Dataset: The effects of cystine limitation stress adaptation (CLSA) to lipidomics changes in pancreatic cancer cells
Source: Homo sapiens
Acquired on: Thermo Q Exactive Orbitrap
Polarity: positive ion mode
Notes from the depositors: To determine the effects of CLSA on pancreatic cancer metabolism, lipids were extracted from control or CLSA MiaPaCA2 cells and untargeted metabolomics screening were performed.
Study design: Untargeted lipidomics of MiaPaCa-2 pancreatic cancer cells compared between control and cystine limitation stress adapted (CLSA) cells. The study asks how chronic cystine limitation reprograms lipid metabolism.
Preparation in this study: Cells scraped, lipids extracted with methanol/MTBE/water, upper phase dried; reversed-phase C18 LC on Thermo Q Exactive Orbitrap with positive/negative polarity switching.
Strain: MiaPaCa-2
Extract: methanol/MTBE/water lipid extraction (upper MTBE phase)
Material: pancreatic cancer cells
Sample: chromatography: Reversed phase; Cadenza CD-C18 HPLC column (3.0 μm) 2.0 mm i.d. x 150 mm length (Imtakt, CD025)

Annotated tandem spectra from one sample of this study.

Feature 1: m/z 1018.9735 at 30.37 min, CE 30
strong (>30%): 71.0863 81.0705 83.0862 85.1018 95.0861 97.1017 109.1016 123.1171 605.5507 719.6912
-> triacylglycerol; TG 62:1; C65H124O6; [M+NH4]+. Only the total of carbons and double bonds is known.
Peak assignments: 719.6912: C47H91O4+; 605.5507: C39H73O4+; 123.1171: C9H15+; 109.1016: C8H13+; 97.1017: C7H13+; 95.0861: C7H11+; 85.1018: C6H13+; 83.0862: C6H11+; 81.0705: C6H9+; 71.0863: C5H11+

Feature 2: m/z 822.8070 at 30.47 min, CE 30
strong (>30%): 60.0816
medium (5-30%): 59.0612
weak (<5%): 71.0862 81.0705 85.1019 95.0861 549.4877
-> Unassigned.

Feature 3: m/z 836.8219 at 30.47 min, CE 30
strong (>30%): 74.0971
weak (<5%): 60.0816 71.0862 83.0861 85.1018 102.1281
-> No annotation.

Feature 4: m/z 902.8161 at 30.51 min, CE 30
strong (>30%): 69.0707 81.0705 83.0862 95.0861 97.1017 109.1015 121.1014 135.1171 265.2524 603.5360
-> Composition C57H108NO6+; not identified further. Class: Glycerolipids.
Peak assignments: 603.5360: C39H71O4+; 265.2524: C18H33O+; 135.1171: C10H15+; 121.1014: C9H13+; 109.1015: C8H13+; 97.1017: C7H13+; 95.0861: C7H11+; 83.0862: C6H11+; 81.0705: C6H9+; 69.0707: C5H9+

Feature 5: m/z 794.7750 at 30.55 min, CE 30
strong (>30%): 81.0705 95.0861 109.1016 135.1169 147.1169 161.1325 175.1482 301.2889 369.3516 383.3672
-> Tentative composition C54H100NO2+.
Peak assignments: 383.3672: C28H47+; 369.3516: C27H45+; 301.2889: C22H37+; 175.1482: C13H19+; 161.1325: C12H17+; 147.1169: C11H15+; 135.1169: C10H15+; 109.1016: C8H13+; 95.0861: C7H11+; 81.0705: C6H9+

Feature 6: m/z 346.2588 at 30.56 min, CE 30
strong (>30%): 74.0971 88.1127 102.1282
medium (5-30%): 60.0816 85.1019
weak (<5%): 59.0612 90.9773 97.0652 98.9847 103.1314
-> Tentative composition C18H36NO5+.
Peak assignments: 102.1282: C6H16N+; 88.1127: C5H14N+; 85.1019: C6H13+; 74.0971: C4H12N+; 60.0816: C3H10N+

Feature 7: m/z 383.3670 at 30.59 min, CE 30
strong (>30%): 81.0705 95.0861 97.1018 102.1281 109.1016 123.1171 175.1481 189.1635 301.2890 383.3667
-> Composition C28H47+; not identified further.
Peak assignments: 383.3667: C28H47+ (precursor); 301.2890: C22H37+ loss of C6H10; 189.1635: C14H21+; 175.1481: C13H19+; 123.1171: C9H15+; 109.1016: C8H13+; 97.1018: C7H13+; 95.0861: C7H11+; 81.0705: C6H9+

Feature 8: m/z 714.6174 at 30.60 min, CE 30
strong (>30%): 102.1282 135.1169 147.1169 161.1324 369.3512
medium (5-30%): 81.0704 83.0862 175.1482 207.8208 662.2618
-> Composition C49H80NO2+; not identified further. Class: Steroids and steroid derivatives.
Peak assignments: 369.3512: C27H45+; 175.1482: C13H19+; 161.1324: C12H17+; 147.1169: C11H15+; 135.1169: C10H15+; 83.0862: C6H11+; 81.0704: C6H9+

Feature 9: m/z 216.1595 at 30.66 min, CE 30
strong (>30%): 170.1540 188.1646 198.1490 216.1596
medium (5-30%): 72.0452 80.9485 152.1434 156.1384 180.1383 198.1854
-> C11H22NO3+; most likely C11H21NO3 as [M+H]+. No structure assigned.
Peak assignments: 216.1596: C11H22NO3+ (precursor); 198.1490: C11H20NO2+ loss of H2O; 188.1646: C10H22NO2+ loss of CO; 180.1383: C11H18NO+ loss of 2 H2O; 170.1540: C10H20NO+ loss of CH2O2; 156.1384: C9H18NO+ loss of C2H4O2; 152.1434: C10H18N+ loss of CH2O2 + H2O; 72.0452: C3H6NO+

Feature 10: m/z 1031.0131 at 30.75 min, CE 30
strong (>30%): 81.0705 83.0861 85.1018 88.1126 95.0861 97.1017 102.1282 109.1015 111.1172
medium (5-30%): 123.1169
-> Composition C67H132NO5+; not identified further. Class: Glycerolipids.
Peak assignments: 123.1169: C9H15+; 111.1172: C8H15+; 109.1015: C8H13+; 97.1017: C7H13+; 95.0861: C7H11+; 85.1018: C6H13+; 83.0861: C6H11+; 81.0705: C6H9+

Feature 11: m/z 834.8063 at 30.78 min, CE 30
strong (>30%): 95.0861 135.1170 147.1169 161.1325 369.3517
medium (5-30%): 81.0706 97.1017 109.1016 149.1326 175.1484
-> Formula only (level 4): ion C57H104NO2+; adduct uncertain.
Peak assignments: 369.3517: C27H45+; 175.1484: C13H19+; 161.1325: C12H17+; 149.1326: C11H17+; 147.1169: C11H15+; 135.1170: C10H15+; 109.1016: C8H13+; 97.1017: C7H13+; 95.0861: C7H11+; 81.0706: C6H9+

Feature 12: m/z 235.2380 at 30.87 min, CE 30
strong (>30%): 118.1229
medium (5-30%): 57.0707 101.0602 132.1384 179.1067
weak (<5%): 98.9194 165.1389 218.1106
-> Composition C12H31N2O2+; not identified further.
Peak assignments: 132.1384: C7H18NO+; 118.1229: C6H16NO+; 101.0602: C5H9O2+; 57.0707: C4H9+

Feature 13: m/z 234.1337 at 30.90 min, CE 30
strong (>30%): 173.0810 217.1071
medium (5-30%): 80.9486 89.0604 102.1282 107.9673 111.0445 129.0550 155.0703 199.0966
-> Composition C10H20NO5+; not identified further.
Peak assignments: 217.1071: C10H17O5+ loss of NH3; 199.0966: C10H15O4+ loss of H2O + NH3; 173.0810: C8H13O4+ loss of C2H7NO; 155.0703: C8H11O3+ loss of C2H9NO2; 129.0550: C6H9O3+; 111.0445: C6H7O2+; 89.0604: C4H9O2+

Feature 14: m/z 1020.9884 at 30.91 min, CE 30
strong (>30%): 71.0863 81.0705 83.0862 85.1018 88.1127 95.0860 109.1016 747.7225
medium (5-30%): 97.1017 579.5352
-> Composition C65H130NO6+; not identified further. Class: Glycerolipids.
Peak assignments: 747.7225: C49H95O4+; 579.5352: C37H71O4+; 109.1016: C8H13+; 97.1017: C7H13+; 95.0860: C7H11+; 85.1018: C6H13+; 83.0862: C6H11+; 81.0705: C6H9+; 71.0863: C5H11+

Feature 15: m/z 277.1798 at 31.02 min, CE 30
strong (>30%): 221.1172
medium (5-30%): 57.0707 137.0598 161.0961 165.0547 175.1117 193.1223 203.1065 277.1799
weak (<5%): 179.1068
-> Composition C17H25O3+; not identified further.
Peak assignments: 277.1799: C17H25O3+ (precursor); 221.1172: C13H17O3+ loss of C4H8; 203.1065: C13H15O2+ loss of C4H10O; 193.1223: C12H17O2+ loss of C5H8O; 179.1068: C11H15O2+ loss of C6H10O; 175.1117: C12H15O+; 165.0547: C9H9O3+; 161.0961: C11H13O+; 137.0598: C8H9O2+; 57.0707: C4H9+

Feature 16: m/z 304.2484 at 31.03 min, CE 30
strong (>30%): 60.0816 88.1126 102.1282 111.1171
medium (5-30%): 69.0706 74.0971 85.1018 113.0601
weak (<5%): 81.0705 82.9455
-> Composition C16H34NO4+; not identified further.
Peak assignments: 113.0601: C6H9O2+; 111.1171: C8H15+; 85.1018: C6H13+; 69.0706: C5H9+

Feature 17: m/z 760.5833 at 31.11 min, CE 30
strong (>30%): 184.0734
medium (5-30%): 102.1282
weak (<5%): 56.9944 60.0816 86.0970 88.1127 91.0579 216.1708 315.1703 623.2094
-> PC 34:1, C42H82NO8P, [M+H]+; phosphatidylcholine by its class-specific fragments. Only the total of carbons and double bonds is known.
Peak assignments: 184.0734: C5H15NO4P+; 102.1282: C6H16N+; 86.0970: C5H12N+; 60.0816: C3H10N+

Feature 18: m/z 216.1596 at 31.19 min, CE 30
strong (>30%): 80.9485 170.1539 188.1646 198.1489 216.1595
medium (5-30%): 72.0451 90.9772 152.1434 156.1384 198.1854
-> C11H22NO3+; most likely C11H21NO3 as [M+H]+. No structure assigned.
Peak assignments: 216.1595: C11H22NO3+ (precursor); 198.1489: C11H20NO2+ loss of H2O; 188.1646: C10H22NO2+ loss of CO; 170.1539: C10H20NO+ loss of CH2O2; 156.1384: C9H18NO+ loss of C2H4O2; 152.1434: C10H18N+ loss of CH2O2 + H2O; 72.0451: C3H6NO+

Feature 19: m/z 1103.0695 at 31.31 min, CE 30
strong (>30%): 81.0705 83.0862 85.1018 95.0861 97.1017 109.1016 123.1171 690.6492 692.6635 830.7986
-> Composition C71H140NO6+; not identified further. Class: Glycerolipids.
Peak assignments: 830.7986: C54H104NO4+; 123.1171: C9H15+; 109.1016: C8H13+; 97.1017: C7H13+; 95.0861: C7H11+; 85.1018: C6H13+; 83.0862: C6H11+; 81.0705: C6H9+

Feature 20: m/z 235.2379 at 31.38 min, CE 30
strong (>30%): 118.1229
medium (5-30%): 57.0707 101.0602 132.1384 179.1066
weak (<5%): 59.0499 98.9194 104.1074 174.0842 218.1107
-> Composition C12H31N2O2+; not identified further.
Peak assignments: 132.1384: C7H18NO+; 118.1229: C6H16NO+; 101.0602: C5H9O2+; 57.0707: C4H9+

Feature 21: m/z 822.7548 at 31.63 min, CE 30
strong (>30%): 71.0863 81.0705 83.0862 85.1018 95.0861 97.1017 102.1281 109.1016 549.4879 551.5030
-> Composition C51H100NO6+; not identified further. Class: Glycerolipids.
Peak assignments: 551.5030: C35H67O4+; 549.4879: C35H65O4+; 109.1016: C8H13+; 97.1017: C7H13+; 95.0861: C7H11+; 85.1018: C6H13+; 83.0862: C6H11+; 81.0705: C6H9+; 71.0863: C5H11+

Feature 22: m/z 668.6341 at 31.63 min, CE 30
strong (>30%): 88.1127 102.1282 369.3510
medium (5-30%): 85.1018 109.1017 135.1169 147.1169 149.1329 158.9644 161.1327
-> Composition C45H82NO2+; not identified further. Class: Steroids and steroid derivatives.
Peak assignments: 369.3510: C27H45+; 161.1327: C12H17+; 149.1329: C11H17+; 147.1169: C11H15+; 135.1169: C10H15+; 109.1017: C8H13+; 85.1018: C6H13+

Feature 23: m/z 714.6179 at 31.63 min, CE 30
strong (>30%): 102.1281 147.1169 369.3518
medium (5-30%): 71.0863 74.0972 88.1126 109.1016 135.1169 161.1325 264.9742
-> Composition C49H80NO2+; not identified further. Class: Steroids and steroid derivatives.
Peak assignments: 369.3518: C27H45+; 161.1325: C12H17+; 147.1169: C11H15+; 135.1169: C10H15+; 109.1016: C8H13+; 71.0863: C5H11+

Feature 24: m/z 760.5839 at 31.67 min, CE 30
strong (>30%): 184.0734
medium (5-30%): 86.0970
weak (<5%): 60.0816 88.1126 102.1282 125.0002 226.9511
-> phosphatidylcholine; PC 34:1; C42H82NO8P; [M+H]+. Sum composition; the individual chains are not resolved.
Peak assignments: 184.0734: C5H15NO4P+; 102.1282: C6H16N+; 86.0970: C5H12N+

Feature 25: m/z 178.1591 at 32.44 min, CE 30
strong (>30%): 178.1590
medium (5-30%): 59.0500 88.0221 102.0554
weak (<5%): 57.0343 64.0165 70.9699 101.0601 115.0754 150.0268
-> No annotation.

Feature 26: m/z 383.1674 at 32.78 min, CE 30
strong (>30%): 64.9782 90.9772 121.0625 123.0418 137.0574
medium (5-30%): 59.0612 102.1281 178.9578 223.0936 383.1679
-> Composition C17H28NaO8+; not identified further. Another ion of the same compound would help confirm this.
Peak assignments: 383.1679: C17H28NaO8+ (precursor); 223.0936: C10H16NaO4+; 137.0574: C6H10NaO2+; 123.0418: C5H8NaO2+; 121.0625: C6H10NaO+
